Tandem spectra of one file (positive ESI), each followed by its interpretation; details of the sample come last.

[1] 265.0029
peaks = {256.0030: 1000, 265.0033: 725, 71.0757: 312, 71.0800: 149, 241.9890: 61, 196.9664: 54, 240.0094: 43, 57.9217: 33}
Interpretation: No confident match or formula. RT 102 s.

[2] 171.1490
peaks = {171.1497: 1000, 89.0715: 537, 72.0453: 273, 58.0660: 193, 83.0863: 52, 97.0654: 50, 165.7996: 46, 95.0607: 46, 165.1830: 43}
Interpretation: Likely formula C9H18N2O ([M+H]+, ion C9H19N2O+). Confidence 0.92. RT 104 s.
Structure candidates for C9H18N2O [M+H]+, most likely first: 3-Cyclohexyl-1,1-dimethylurea, CN(C)C(=O)NC1CCCCC1, p=0.21 | other, p=0.79
Peak formulas, by exact mass: 171.1497 C9H19N2O+ precursor | 97.0654 C6H9O+ (C3H10N2 lost) | 89.0715 C3H9N2O+ (C6H10 lost) | 83.0863 C6H11+ (C3H8N2O lost) | 72.0453 C3H6NO+ (C6H13N lost) | 58.0660 C3H8N+

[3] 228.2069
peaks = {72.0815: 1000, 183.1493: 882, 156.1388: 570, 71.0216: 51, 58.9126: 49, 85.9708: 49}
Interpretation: Ion formula C12H26N3O+; adduct and structure open. Confidence 0.92. RT 109 s.
Peak formulas, by exact mass: 183.1493 C10H19N2O+ (C2H7N lost) | 156.1388 C9H18NO+ (C3H8N2 lost) | 72.0815 C4H10N+

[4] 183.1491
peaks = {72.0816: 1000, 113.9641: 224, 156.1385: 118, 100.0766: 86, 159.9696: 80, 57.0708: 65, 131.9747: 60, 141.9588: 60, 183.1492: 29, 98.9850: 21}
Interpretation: Likely formula C10H18N2O ([M+H]+, ion C10H19N2O+). Confidence 0.96. RT 117 s.
Peak formulas, by exact mass: 183.1492 C10H19N2O+ precursor | 156.1385 C9H18NO+ (HCN lost) | 100.0766 C5H10NO+ (C5H9N lost) | 72.0816 C4H10N+ | 57.0708 C4H9+

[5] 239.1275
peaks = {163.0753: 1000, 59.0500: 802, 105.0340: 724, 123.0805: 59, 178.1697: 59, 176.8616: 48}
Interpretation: Likely formula C13H18O4 ([M+H]+, ion C13H19O4+). Confidence 0.97. RT 133 s.
Structure candidates for C13H18O4 [M+H]+, most likely first: 2-[2-(2-methoxyethoxy)ethoxy]-1-phenylethanone, COCCOCCOCC(=O)c1ccccc1, p=0.14 | 1-(2-hydroxypropoxy)propan-2-yl benzoate, CC(O)COCC(C)OC(=O)c1ccccc1, p=0.09 | other, p=0.77
Peak formulas, by exact mass: 163.0753 C10H11O2+ (C3H8O2 lost) | 123.0805 C8H11O+ | 105.0340 C7H5O+ | 59.0500 C3H7O+

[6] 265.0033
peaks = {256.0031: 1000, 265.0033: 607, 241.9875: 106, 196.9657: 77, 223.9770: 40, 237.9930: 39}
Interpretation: No annotation. RT 134 s.

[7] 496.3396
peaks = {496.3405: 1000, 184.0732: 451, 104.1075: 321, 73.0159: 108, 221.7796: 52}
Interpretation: Ion formula C24H51NO7P+; adduct and structure open. Confidence 1.00. RT 143 s.
Peak formulas, by exact mass: 496.3405 C24H51NO7P+ precursor | 104.1075 C5H14NO+

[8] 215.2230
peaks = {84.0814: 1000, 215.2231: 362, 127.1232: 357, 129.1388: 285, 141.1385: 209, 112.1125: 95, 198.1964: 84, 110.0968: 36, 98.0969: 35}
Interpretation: Likely formula C11H26N4 ([M+H]+, ion C11H27N4+). Confidence 0.98. RT 144 s.
Structure candidates for C11H26N4 [M+H]+, most likely first: C=NCCCNCCCCNCCCN, p=0.23 | 1,4,8,12-tetrazacyclopentadecane, C1CNCCCNCCNCCCNC1, p=0.06 | 1,4,7,11-tetrazacyclopentadecane, C1CCNCCNCCNCCCNC1, p=0.04 | other, p=0.67
Peak formulas, by exact mass: 215.2231 C11H27N4+ precursor | 198.1964 C11H24N3+ (NH3 lost) | 141.1385 C8H17N2+ (C3H10N2 lost) | 129.1388 C7H17N2+ (C4H10N2 lost) | 127.1232 C7H15N2+ (C4H12N2 lost) | 112.1125 C7H14N+ | 84.0814 C5H10N+

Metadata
Sample origin: Mus musculus
Instrument: Q Exactive
Preparation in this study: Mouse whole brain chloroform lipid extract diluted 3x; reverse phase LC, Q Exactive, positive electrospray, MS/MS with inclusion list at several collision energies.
Extract: chloroform lipid extract, 3x diluted
Method: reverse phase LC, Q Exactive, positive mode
Genotype: wild type
Material: whole brain
Data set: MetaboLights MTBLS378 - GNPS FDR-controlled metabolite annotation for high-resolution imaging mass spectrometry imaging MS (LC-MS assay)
